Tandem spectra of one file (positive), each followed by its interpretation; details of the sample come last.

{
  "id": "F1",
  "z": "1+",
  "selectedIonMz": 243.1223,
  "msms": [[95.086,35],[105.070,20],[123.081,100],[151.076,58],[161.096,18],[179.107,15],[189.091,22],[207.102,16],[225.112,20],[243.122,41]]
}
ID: The ion is C12H19O5+. Confidence 1.00. RT 2.5 min.
Peak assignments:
m/z 95.086 C7H11+
m/z 105.070 C8H9+
m/z 123.081 C8H11O+
m/z 151.076 C9H11O2+ (C3H8O3 lost)
m/z 161.096 C11H13O+ (CH6O4 lost)
m/z 179.107 C11H15O2+ (CH2O2 + H2O lost)
m/z 189.091 C12H13O2+ (3 H2O lost)
m/z 207.102 C12H15O3+ (2 H2O lost)
m/z 225.112 C12H17O4+ (H2O lost)
m/z 243.122 precursor

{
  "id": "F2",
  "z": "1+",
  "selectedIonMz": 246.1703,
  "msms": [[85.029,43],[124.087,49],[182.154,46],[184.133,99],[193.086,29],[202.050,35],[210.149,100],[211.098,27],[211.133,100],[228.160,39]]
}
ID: The ion is C12H24NO4+. Confidence 0.99. RT 1.6 min.
Peak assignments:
m/z 85.029 C4H5O2+
m/z 182.154 C11H20NO+ (CH2O2 + H2O lost)
m/z 184.133 C10H18NO2+ (C2H6O2 lost)
m/z 210.149 C12H20NO2+ (2 H2O lost)
m/z 211.133 C12H19O3+ (H2O + NH3 lost)
m/z 228.160 C12H22NO3+ (H2O lost)

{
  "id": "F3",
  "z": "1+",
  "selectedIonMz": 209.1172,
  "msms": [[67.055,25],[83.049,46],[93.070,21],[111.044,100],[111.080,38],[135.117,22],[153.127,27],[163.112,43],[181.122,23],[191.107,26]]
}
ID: The ion is C12H17O3+. May be an in-source fragment. Confidence 1.00. RT 3.0 min.
Peak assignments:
m/z 67.055 C5H7+
m/z 83.049 C5H7O+
m/z 93.070 C7H9+
m/z 111.044 C6H7O2+ (C6H10O lost)
m/z 111.080 C7H11O+ (C5H6O2 lost)
m/z 135.117 C10H15+ (C2H2O3 lost)
m/z 153.127 C10H17O+ (C2O2 lost)
m/z 163.112 C11H15O+ (CH2O2 lost)
m/z 181.122 C11H17O2+ (CO lost)
m/z 191.107 C12H15O2+ (H2O lost)

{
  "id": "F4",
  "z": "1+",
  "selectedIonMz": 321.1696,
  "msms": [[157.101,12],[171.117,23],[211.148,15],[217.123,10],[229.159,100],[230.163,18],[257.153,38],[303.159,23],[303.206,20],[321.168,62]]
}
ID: C18H25O5+; most likely C18H24O5 as [M+H]+. No structure assigned. Confidence 0.95. RT 3.2 min.
Peak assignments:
m/z 157.101 C12H13+
m/z 171.117 C13H15+
m/z 211.148 C16H19+
m/z 217.123 C14H17O2+
m/z 229.159 C16H21O+ (C2H4O4 lost)
m/z 257.153 C17H21O2+ (CH2O2 + H2O lost)
m/z 303.159 C18H23O4+ (H2O lost)
m/z 321.168 precursor

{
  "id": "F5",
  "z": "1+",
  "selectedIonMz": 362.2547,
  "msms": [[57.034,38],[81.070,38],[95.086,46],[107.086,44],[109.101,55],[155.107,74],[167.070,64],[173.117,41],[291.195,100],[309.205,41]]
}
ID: C18H36NO6+; most likely C18H32O6 as [M+NH4]+. No structure assigned. Confidence 0.98. RT 3.3 min.
Peak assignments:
m/z 57.034 C3H5O+
m/z 81.070 C6H9+
m/z 95.086 C7H11+
m/z 107.086 C8H11+
m/z 109.101 C8H13+
m/z 155.107 C9H15O2+
m/z 167.070 C9H11O3+
m/z 173.117 C9H17O3+
m/z 291.195 C18H27O3+ (H9NO3 lost)
m/z 309.205 C18H29O4+ (2 H2O + NH3 lost)

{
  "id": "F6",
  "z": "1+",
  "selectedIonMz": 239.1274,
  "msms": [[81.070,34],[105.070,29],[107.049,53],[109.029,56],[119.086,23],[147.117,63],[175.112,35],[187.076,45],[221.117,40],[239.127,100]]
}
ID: The ion is C13H19O4+. Confidence 1.00. RT 2.5 min.
Peak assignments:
m/z 81.070 C6H9+
m/z 105.070 C8H9+
m/z 107.049 C7H7O+
m/z 109.029 C6H5O2+
m/z 119.086 C9H11+
m/z 147.117 C11H15+ (C2H4O4 lost)
m/z 175.112 C12H15O+ (CH2O2 + H2O lost)
m/z 187.076 C12H11O2+ (CH8O2 lost)
m/z 221.117 C13H17O3+ (H2O lost)
m/z 239.127 precursor

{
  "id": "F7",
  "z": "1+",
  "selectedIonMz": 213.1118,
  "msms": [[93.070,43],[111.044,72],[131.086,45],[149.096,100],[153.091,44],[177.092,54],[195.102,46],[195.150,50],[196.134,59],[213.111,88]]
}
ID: The ion is C11H17O4+. Confidence 1.00. RT 1.5 min.
Peak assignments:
m/z 93.070 C7H9+
m/z 111.044 C6H7O2+
m/z 131.086 C10H11+ (CH6O4 lost)
m/z 149.096 C10H13O+ (CH2O2 + H2O lost)
m/z 153.091 C9H13O2+ (C2H4O2 lost)
m/z 177.092 C11H13O2+ (2 H2O lost)
m/z 195.102 C11H15O3+ (H2O lost)
m/z 213.111 precursor

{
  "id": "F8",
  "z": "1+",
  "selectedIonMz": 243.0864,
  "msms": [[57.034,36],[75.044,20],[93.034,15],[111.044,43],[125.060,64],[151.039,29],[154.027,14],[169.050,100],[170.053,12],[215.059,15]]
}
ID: C11H15O6+; most likely C11H14O6 as [M+H]+. No structure assigned. Class: Benzene and substituted derivatives. Confidence 0.97. RT 1.5 min.
Peak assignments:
m/z 57.034 C3H5O+
m/z 75.044 C3H7O2+
m/z 93.034 C6H5O+
m/z 111.044 C6H7O2+
m/z 125.060 C7H9O2+
m/z 151.039 C8H7O3+ (C3H8O3 lost)
m/z 154.027 C7H6O4+•
m/z 169.050 C8H9O4+ (C3H6O2 lost)
Possible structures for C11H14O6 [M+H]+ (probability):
4-(1,3-dihydroxypropan-2-yloxy)-3-methoxybenzoic acid, COc1cc(C(=O)O)ccc1OC(CO)CO (6%)
4-(2,3-dihydroxypropoxy)-3-methoxybenzoic acid, COc1cc(C(=O)O)ccc1OCC(O)CO (4%)
something else (90%)

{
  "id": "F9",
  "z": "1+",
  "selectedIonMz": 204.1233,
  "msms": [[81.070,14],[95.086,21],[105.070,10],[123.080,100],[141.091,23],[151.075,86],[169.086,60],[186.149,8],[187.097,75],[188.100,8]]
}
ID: C9H18NO4+; most likely C9H14O4 as [M+NH4]+. No structure assigned. Confidence 0.97. RT 1.9 min.
Peak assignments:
m/z 81.070 C6H9+
m/z 95.086 C7H11+
m/z 105.070 C8H9+ (CH9NO4 lost)
m/z 123.080 C8H11O+ (CH7NO3 lost)
m/z 141.091 C8H13O2+ (CH5NO2 lost)
m/z 151.075 C9H11O2+ (2 H2O + NH3 lost)
m/z 169.086 C9H13O3+ (H2O + NH3 lost)
m/z 187.097 C9H15O4+ (NH3 lost)

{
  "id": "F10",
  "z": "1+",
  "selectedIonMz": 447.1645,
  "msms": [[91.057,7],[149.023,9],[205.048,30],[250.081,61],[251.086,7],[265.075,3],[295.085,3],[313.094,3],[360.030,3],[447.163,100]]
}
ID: C21H28NaO9+; most likely C21H28O9 as [M+Na]+. No structure assigned. Confidence 0.95. RT 2.1 min.
Peak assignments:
m/z 149.023 C8H5O3+
m/z 205.048 C9H10NaO4+
m/z 250.081 C11H15NaO5+•
m/z 447.163 precursor
Possible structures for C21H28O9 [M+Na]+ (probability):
COc1cc(C(O)C(CO)Oc2c(OC)cc(CC(O)CO)cc2OC)ccc1O (46%)
COc1cc(C(O)C(CO)Oc2c(OC)cc(C(C)O)cc2OC)cc(OC)c1O (8%)
something else (46%)

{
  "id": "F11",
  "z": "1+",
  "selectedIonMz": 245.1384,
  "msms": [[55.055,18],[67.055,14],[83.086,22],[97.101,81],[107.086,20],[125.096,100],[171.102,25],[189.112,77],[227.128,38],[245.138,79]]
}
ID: The ion is C12H21O5+. Confidence 1.00. RT 2.6 min.
Peak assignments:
m/z 55.055 C4H7+
m/z 67.055 C5H7+
m/z 83.086 C6H11+
m/z 97.101 C7H13+
m/z 107.086 C8H11+
m/z 125.096 C8H13O+
m/z 171.102 C9H15O3+ (C3H6O2 lost)
m/z 189.112 C9H17O4+ (C3H4O lost)
m/z 227.128 C12H19O4+ (H2O lost)
m/z 245.138 precursor

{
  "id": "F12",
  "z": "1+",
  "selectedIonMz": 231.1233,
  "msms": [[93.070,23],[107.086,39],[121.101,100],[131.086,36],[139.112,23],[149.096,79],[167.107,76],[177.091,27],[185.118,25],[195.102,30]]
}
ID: C11H19O5+; most likely C11H18O5 as [M+H]+. No structure assigned. Confidence 0.73. RT 2.4 min.
Peak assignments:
m/z 93.070 C7H9+
m/z 107.086 C8H11+
m/z 121.101 C9H13+
m/z 131.086 C10H11+
m/z 139.112 C9H15O+ (C2H4O4 lost)
m/z 149.096 C10H13O+ (CH6O4 lost)
m/z 167.107 C10H15O2+ (CH2O2 + H2O lost)
m/z 177.091 C11H13O2+ (3 H2O lost)
m/z 185.118 C10H17O3+ (CH2O2 lost)
m/z 195.102 C11H15O3+ (2 H2O lost)

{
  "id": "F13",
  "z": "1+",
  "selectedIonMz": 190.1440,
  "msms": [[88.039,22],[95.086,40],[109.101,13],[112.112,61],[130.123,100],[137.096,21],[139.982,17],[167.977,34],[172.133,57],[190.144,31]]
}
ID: C9H20NO3+; most likely C9H19NO3 as [M+H]+. No structure assigned. Class: Carboxylic acids and derivatives. Confidence 0.98. RT 1.7 min.
Peak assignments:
m/z 88.039 C3H6NO2+
m/z 95.086 C7H11+ (C2H9NO3 lost)
m/z 109.101 C8H13+ (CH7NO3 lost)
m/z 112.112 C7H14N+ (C2H6O3 lost)
m/z 130.123 C7H16NO+ (C2H4O2 lost)
m/z 137.096 C9H13O+ (2 H2O + NH3 lost)
m/z 172.133 C9H18NO2+ (H2O lost)
m/z 190.144 precursor
Possible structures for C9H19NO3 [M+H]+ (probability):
CCCCCC(O)C(N)CC(=O)O (in silico) (13%)
something else (87%)

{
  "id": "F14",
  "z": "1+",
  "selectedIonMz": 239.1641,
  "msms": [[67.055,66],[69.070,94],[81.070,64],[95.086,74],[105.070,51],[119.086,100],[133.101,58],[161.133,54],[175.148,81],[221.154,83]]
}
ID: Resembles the [M+H-H2O]+ spectrum of 5-hydroxyculmorin (CC1(C)C(O)CCC2(C)C3C(O)CC2(C)C(O)C31, m/z 237.1849); the precursor differs by +O -CH2. That gives C14H23O3+. The link is tentative. RT 3.1 min.
Peak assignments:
m/z 67.055 C5H7+
m/z 69.070 C5H9+
m/z 81.070 C6H9+
m/z 95.086 C7H11+
m/z 105.070 C8H9+
m/z 119.086 C9H11+
m/z 133.101 C10H13+
m/z 161.133 C12H17+ (C2H6O3 lost)
m/z 175.148 C13H19+ (CH2O2 + H2O lost)
m/z 221.154 C14H21O2+ (H2O lost)

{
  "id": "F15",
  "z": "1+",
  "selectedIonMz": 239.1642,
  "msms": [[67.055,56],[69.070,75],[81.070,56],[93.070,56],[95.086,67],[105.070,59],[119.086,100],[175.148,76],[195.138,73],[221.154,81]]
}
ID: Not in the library, but it fragments like 1-methyl-4-(6-methylhept-5-en-2-yl)-2,3-dioxabicyclo[2.2.2]oct-5-ene (CC(C)=CCCC(C)C12C=CC(C)(CC1)OO2) offset by +1.9793 = +O -CH2. Ion C14H23O3+, neutral C14H22O3. Treat the relationship as a lead only. RT 3.3 min.
Peak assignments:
m/z 67.055 C5H7+
m/z 69.070 C5H9+
m/z 81.070 C6H9+
m/z 93.070 C7H9+
m/z 95.086 C7H11+
m/z 105.070 C8H9+
m/z 119.086 C9H11+
m/z 175.148 C13H19+ (CH2O2 + H2O lost)
m/z 221.154 C14H21O2+ (H2O lost)

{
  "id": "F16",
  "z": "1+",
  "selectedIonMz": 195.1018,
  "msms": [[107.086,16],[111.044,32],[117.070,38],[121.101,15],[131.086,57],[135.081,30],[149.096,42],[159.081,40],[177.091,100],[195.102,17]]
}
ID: The ion is C11H15O3+. Confidence 1.00. RT 2.6 min.
Peak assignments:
m/z 107.086 C8H11+ (C3H4O3 lost)
m/z 111.044 C6H7O2+ (C5H8O lost)
m/z 117.070 C9H9+ (C2H6O3 lost)
m/z 121.101 C9H13+ (C2H2O3 lost)
m/z 131.086 C10H11+ (CH2O2 + H2O lost)
m/z 135.081 C9H11O+ (C2H4O2 lost)
m/z 149.096 C10H13O+ (CH2O2 lost)
m/z 159.081 C11H11O+ (2 H2O lost)
m/z 177.091 C11H13O2+ (H2O lost)
m/z 195.102 precursor

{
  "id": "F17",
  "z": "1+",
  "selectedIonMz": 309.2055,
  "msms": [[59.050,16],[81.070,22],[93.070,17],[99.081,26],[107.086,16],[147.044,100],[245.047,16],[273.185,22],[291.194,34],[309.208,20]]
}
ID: The ion is C18H29O4+. Confidence 1.00. RT 2.9 min.
Peak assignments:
m/z 59.050 C3H7O+
m/z 81.070 C6H9+
m/z 93.070 C7H9+
m/z 99.081 C6H11O+
m/z 107.086 C8H11+
m/z 147.044 C9H7O2+
m/z 273.185 C18H25O2+ (2 H2O lost)
m/z 291.194 C18H27O3+ (H2O lost)
m/z 309.208 precursor

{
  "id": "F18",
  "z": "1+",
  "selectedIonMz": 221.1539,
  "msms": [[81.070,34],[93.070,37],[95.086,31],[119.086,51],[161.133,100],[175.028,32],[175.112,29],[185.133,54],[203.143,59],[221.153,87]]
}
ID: The ion is C14H21O2+. Confidence 1.00. RT 3.0 min.
Peak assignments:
m/z 81.070 C6H9+
m/z 93.070 C7H9+
m/z 95.086 C7H11+
m/z 119.086 C9H11+
m/z 161.133 C12H17+ (C2H4O2 lost)
m/z 175.112 C12H15O+ (C2H6O lost)
m/z 185.133 C14H17+ (2 H2O lost)
m/z 203.143 C14H19O+ (H2O lost)
m/z 221.153 precursor

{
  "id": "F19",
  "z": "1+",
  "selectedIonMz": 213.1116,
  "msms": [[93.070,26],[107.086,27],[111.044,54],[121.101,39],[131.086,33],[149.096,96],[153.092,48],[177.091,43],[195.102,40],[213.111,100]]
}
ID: The ion is C11H17O4+. Confidence 1.00. RT 1.6 min.
Peak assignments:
m/z 93.070 C7H9+
m/z 107.086 C8H11+
m/z 111.044 C6H7O2+
m/z 121.101 C9H13+ (C2H4O4 lost)
m/z 131.086 C10H11+ (CH6O4 lost)
m/z 149.096 C10H13O+ (CH2O2 + H2O lost)
m/z 153.092 C9H13O2+ (C2H4O2 lost)
m/z 177.091 C11H13O2+ (2 H2O lost)
m/z 195.102 C11H15O3+ (H2O lost)
m/z 213.111 precursor

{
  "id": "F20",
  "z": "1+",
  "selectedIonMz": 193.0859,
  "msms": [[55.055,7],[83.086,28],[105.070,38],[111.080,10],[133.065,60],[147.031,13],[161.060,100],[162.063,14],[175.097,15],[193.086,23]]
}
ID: The ion is C11H13O3+. Confidence 1.00. RT 2.3 min.
Peak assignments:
m/z 55.055 C4H7+
m/z 105.070 C8H9+ (C3H4O3 lost)
m/z 111.080 C7H11O+ (C4H2O2 lost)
m/z 133.065 C9H9O+ (C2H4O2 lost)
m/z 161.060 C10H9O2+ (CH4O lost)
m/z 193.086 precursor

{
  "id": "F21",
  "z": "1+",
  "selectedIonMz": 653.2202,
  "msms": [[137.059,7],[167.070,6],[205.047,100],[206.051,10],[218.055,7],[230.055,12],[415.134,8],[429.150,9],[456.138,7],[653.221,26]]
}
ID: C32H38NaO13+; most likely C32H38O13 as [M+Na]+. No structure assigned. Class: Furanoid lignans. Confidence 0.98. RT 3.3 min.
Peak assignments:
m/z 137.059 C8H9O2+
m/z 167.070 C9H11O3+
m/z 205.047 C9H10NaO4+
m/z 230.055 C11H11NaO4+•
m/z 429.150 C21H26NaO8+
m/z 653.221 precursor

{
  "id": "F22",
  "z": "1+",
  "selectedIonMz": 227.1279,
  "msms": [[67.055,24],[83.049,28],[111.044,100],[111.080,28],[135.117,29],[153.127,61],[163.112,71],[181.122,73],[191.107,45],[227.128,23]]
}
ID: The ion is C12H19O4+. May be an in-source fragment. Confidence 1.00. RT 3.0 min.
Peak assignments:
m/z 67.055 C5H7+
m/z 83.049 C5H7O+
m/z 111.044 C6H7O2+
m/z 111.080 C7H11O+
m/z 135.117 C10H15+ (C2H4O4 lost)
m/z 153.127 C10H17O+ (C2H2O3 lost)
m/z 163.112 C11H15O+ (CH2O2 + H2O lost)
m/z 181.122 C11H17O2+ (CH2O2 lost)
m/z 191.107 C12H15O2+ (2 H2O lost)
m/z 227.128 precursor

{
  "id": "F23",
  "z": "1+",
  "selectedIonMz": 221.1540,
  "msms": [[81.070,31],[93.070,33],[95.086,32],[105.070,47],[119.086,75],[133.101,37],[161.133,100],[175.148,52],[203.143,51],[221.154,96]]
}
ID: The ion is C14H21O2+. Confidence 1.00. RT 3.3 min.
Peak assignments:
m/z 81.070 C6H9+
m/z 93.070 C7H9+
m/z 95.086 C7H11+
m/z 105.070 C8H9+
m/z 119.086 C9H11+
m/z 133.101 C10H13+ (C4H8O2 lost)
m/z 161.133 C12H17+ (C2H4O2 lost)
m/z 175.148 C13H19+ (CH2O2 lost)
m/z 203.143 C14H19O+ (H2O lost)
m/z 221.154 precursor

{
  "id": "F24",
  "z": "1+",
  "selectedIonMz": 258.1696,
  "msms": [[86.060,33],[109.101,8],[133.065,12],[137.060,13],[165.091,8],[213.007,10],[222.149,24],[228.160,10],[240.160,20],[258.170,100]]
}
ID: The ion is C13H24NO4+. Confidence 0.99. RT 2.7 min.
Peak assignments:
m/z 86.060 C4H8NO+
m/z 109.101 C8H13+
m/z 133.065 C9H9O+
m/z 137.060 C8H9O2+
m/z 165.091 C10H13O2+ (C3H11NO2 lost)
m/z 222.149 C13H20NO2+ (2 H2O lost)
m/z 228.160 C12H22NO3+ (CH2O lost)
m/z 240.160 C13H22NO3+ (H2O lost)
m/z 258.170 precursor

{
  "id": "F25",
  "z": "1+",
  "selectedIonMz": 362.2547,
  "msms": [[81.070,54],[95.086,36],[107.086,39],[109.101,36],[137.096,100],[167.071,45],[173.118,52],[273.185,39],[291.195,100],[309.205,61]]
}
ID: The ion is C18H36NO6+. Confidence 1.00. RT 2.9 min.
Peak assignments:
m/z 81.070 C6H9+
m/z 95.086 C7H11+
m/z 107.086 C8H11+
m/z 109.101 C8H13+
m/z 137.096 C9H13O+
m/z 167.071 C9H11O3+
m/z 173.118 C9H17O3+
m/z 273.185 C18H25O2+ (H11NO4 lost)
m/z 291.195 C18H27O3+ (H9NO3 lost)
m/z 309.205 C18H29O4+ (2 H2O + NH3 lost)

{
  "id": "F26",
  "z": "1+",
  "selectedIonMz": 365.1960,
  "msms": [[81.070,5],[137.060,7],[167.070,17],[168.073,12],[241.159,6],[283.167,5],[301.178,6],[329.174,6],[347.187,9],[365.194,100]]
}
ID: C20H29O6+; most likely C20H28O6 as [M+H]+. No structure assigned. Confidence 0.92. RT 2.5 min.
Peak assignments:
m/z 81.070 C6H9+
m/z 137.060 C8H9O2+
m/z 167.070 C9H11O3+
m/z 241.159 C17H21O+
m/z 301.178 C19H25O3+ (CH2O2 + H2O lost)
m/z 329.174 C20H25O4+ (2 H2O lost)
m/z 347.187 C20H27O5+ (H2O lost)
m/z 365.194 precursor
Possible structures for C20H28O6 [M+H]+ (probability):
Amarolide, CC1CC(O)C(=O)C2(C)C1CC1OC(=O)CC3C(C)C(=O)C(O)C2C13C (5%)
CC12CCCC3(C)C1C(CC1(CO1)C31CCC3(COC(O)C3)O1)OC2=O (4%)
CC12CCCC34COC(C)(CC(OC1=O)C23)C41CCC2(COC(O)C2)O1 (3%)
something else (88%)

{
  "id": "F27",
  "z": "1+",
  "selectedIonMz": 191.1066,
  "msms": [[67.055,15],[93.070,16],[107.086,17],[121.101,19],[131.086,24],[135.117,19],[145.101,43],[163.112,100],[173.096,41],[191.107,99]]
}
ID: The ion is C12H15O2+. Confidence 1.00. RT 3.0 min.
Peak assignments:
m/z 67.055 C5H7+
m/z 93.070 C7H9+ (C5H6O2 lost)
m/z 107.086 C8H11+ (C4H4O2 lost)
m/z 121.101 C9H13+ (C3H2O2 lost)
m/z 131.086 C10H11+ (C2H4O2 lost)
m/z 135.117 C10H15+ (C2O2 lost)
m/z 145.101 C11H13+ (CH2O2 lost)
m/z 163.112 C11H15O+ (CO lost)
m/z 173.096 C12H13O+ (H2O lost)
m/z 191.107 precursor

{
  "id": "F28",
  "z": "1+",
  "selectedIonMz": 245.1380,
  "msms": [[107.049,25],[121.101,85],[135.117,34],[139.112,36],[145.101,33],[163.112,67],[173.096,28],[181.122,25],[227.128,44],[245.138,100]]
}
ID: The ion is C12H21O5+. May be an in-source fragment. Confidence 1.00. RT 2.8 min.
Peak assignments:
m/z 107.049 C7H7O+
m/z 121.101 C9H13+
m/z 135.117 C10H15+
m/z 139.112 C9H15O+
m/z 145.101 C11H13+
m/z 163.112 C11H15O+ (CH6O4 lost)
m/z 173.096 C12H13O+ (H8O4 lost)
m/z 181.122 C11H17O2+ (CH2O2 + H2O lost)
m/z 227.128 C12H19O4+ (H2O lost)
m/z 245.138 precursor

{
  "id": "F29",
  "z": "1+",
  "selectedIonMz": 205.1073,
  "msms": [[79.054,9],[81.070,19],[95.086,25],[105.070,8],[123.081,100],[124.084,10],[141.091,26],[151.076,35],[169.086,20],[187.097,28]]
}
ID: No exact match. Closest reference: Hydroxysebacic acid, O=C(O)CCCCCCC(O)CC(=O)O ([M+H]+ 219.1227), shifted by -14.0157 (-CH2). So [M+H]+ of C9H16O5. The link is tentative. RT 1.6 min.
Peak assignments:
m/z 79.054 C6H7+
m/z 81.070 C6H9+
m/z 95.086 C7H11+
m/z 105.070 C8H9+
m/z 123.081 C8H11O+ (CH6O4 lost)
m/z 141.091 C8H13O2+ (CH2O2 + H2O lost)
m/z 151.076 C9H11O2+ (3 H2O lost)
m/z 169.086 C9H13O3+ (2 H2O lost)
m/z 187.097 C9H15O4+ (H2O lost)

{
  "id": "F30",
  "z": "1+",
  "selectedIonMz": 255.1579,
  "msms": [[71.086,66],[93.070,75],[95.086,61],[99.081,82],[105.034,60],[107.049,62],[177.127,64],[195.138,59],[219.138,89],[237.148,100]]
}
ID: The ion is C14H23O4+. Confidence 1.00. RT 3.1 min.
Peak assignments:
m/z 71.086 C5H11+
m/z 93.070 C7H9+
m/z 95.086 C7H11+
m/z 99.081 C6H11O+
m/z 105.034 C7H5O+
m/z 107.049 C7H7O+
m/z 177.127 C12H17O+ (C2H6O3 lost)
m/z 195.138 C12H19O2+ (C2H4O2 lost)
m/z 219.138 C14H19O2+ (2 H2O lost)
m/z 237.148 C14H21O3+ (H2O lost)

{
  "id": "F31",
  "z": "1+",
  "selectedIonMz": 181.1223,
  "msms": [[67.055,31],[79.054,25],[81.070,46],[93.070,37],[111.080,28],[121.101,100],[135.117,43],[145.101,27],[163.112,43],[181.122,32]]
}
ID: The ion is C11H17O2+. Confidence 1.00. RT 2.8 min.
Peak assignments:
m/z 67.055 C5H7+
m/z 79.054 C6H7+
m/z 81.070 C6H9+
m/z 93.070 C7H9+ (C4H8O2 lost)
m/z 111.080 C7H11O+ (C4H6O lost)
m/z 121.101 C9H13+ (C2H4O2 lost)
m/z 135.117 C10H15+ (CH2O2 lost)
m/z 145.101 C11H13+ (2 H2O lost)
m/z 163.112 C11H15O+ (H2O lost)
m/z 181.122 precursor

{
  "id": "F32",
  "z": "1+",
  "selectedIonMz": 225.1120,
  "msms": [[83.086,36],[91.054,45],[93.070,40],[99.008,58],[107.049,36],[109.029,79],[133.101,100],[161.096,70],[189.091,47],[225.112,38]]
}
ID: The ion is C12H17O4+. Confidence 1.00. RT 3.2 min.
Peak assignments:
m/z 83.086 C6H11+
m/z 91.054 C7H7+
m/z 93.070 C7H9+
m/z 99.008 C4H3O3+
m/z 107.049 C7H7O+
m/z 109.029 C6H5O2+
m/z 133.101 C10H13+ (C2H4O4 lost)
m/z 161.096 C11H13O+ (CH2O2 + H2O lost)
m/z 189.091 C12H13O2+ (2 H2O lost)
m/z 225.112 precursor

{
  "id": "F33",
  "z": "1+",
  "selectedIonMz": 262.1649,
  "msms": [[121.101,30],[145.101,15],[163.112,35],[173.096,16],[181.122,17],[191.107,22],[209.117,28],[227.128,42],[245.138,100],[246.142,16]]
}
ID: C12H24NO5+; most likely C12H20O5 as [M+NH4]+. No structure assigned. Confidence 0.96. RT 2.8 min.
Peak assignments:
m/z 121.101 C9H13+
m/z 145.101 C11H13+
m/z 163.112 C11H15O+ (CH9NO4 lost)
m/z 173.096 C12H13O+ (H11NO4 lost)
m/z 181.122 C11H17O2+ (CH7NO3 lost)
m/z 191.107 C12H15O2+ (H9NO3 lost)
m/z 209.117 C12H17O3+ (2 H2O + NH3 lost)
m/z 227.128 C12H19O4+ (H2O + NH3 lost)
m/z 245.138 C12H21O5+ (NH3 lost)

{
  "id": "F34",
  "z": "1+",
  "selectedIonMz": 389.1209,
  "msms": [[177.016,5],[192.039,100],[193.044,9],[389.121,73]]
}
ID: C18H22NaO8+; most likely C18H22O8 as [M+Na]+. No structure assigned. Confidence 0.99. RT 2.4 min.
Peak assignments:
m/z 177.016 C7H6NaO4+
m/z 192.039 C8H9NaO4+•
m/z 389.121 precursor
Possible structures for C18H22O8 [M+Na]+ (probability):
COc1cc(C(O)C(CO)Oc2c(OC)cc(O)cc2OC)ccc1O (15%)
COc1cc(C(O)COc2c(OC)cc(O)cc2OC)cc(OC)c1O (in silico) (3%)
something else (82%)

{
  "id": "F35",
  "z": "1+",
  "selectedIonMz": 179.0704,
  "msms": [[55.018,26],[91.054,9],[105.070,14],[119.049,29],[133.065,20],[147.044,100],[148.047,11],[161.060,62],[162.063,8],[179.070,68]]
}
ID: Putatively Coniferyl aldehyde (C10H10O3, [M+H]+): C(=CC=O)c1ccc(O)c(OC)c1. RT 2.7 min.
Peak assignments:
m/z 55.018 C3H3O+
m/z 91.054 C7H7+ benzyl/tropylium
m/z 105.070 C8H9+ (C2H2O3 lost)
m/z 119.049 C8H7O+ (C2H4O2 lost)
m/z 133.065 C9H9O+ (CH2O2 lost)
m/z 147.044 C9H7O2+ coumaroyl acylium
m/z 161.060 C10H9O2+ (H2O lost)
m/z 179.070 precursor

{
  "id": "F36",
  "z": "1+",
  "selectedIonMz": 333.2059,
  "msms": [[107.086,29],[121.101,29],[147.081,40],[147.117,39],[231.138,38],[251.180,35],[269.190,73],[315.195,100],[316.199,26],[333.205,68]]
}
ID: The ion is C20H29O4+. Confidence 1.00. RT 3.2 min.
Peak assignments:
m/z 107.086 C8H11+
m/z 121.101 C9H13+
m/z 147.081 C10H11O+
m/z 147.117 C11H15+
m/z 231.138 C15H19O2+
m/z 251.180 C19H23+ (CH6O4 lost)
m/z 269.190 C19H25O+ (CH2O2 + H2O lost)
m/z 315.195 C20H27O3+ (H2O lost)
m/z 333.205 precursor

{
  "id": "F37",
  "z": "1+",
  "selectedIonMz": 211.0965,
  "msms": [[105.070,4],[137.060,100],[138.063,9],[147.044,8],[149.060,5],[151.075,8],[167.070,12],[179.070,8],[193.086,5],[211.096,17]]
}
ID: The ion is C11H15O4+. Confidence 1.00. RT 2.3 min.
Peak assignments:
m/z 105.070 C8H9+
m/z 137.060 C8H9O2+ (C3H6O2 lost)
m/z 147.044 C9H7O2+ (C2H8O2 lost)
m/z 149.060 C9H9O2+ (C2H6O2 lost)
m/z 151.075 C9H11O2+ (C2H4O2 lost)
m/z 167.070 C9H11O3+ (C2H4O lost)
m/z 179.070 C10H11O3+ (CH4O lost)
m/z 193.086 C11H13O3+ (H2O lost)
m/z 211.096 precursor

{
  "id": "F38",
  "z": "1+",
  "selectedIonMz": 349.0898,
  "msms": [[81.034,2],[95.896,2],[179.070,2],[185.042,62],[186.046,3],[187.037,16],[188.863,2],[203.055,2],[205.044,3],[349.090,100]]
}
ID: C15H18NaO8+; most likely C15H18O8 as [M+Na]+. No structure assigned. Confidence 0.98. RT 1.7 min.
Peak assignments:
m/z 185.042 C6H10NaO5+
m/z 187.037 C9H8NaO3+
m/z 349.090 precursor
Possible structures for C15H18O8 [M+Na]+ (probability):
O=C(C=Cc1ccccc1O)OC1OC(CO)C(O)C(O)C1O (8%)
O=C(O)C=Cc1ccccc1OC1OC(CO)C(O)C(O)C1O (5%)
O=C(O)C=Cc1ccc(OC2OC(CO)C(O)C(O)C2O)cc1 (5%)
Coumaroyl Hexoside, O=C(C=Cc1ccc(O)cc1)OC1OC(CO)C(O)C(O)C1O (5%)
something else (77%)

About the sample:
Acquired on: Q Exactive
Sample metadata: run type: medium control; material: bedding
Title: ONR RatStudy
Tags: Sleep Deprivation
Repository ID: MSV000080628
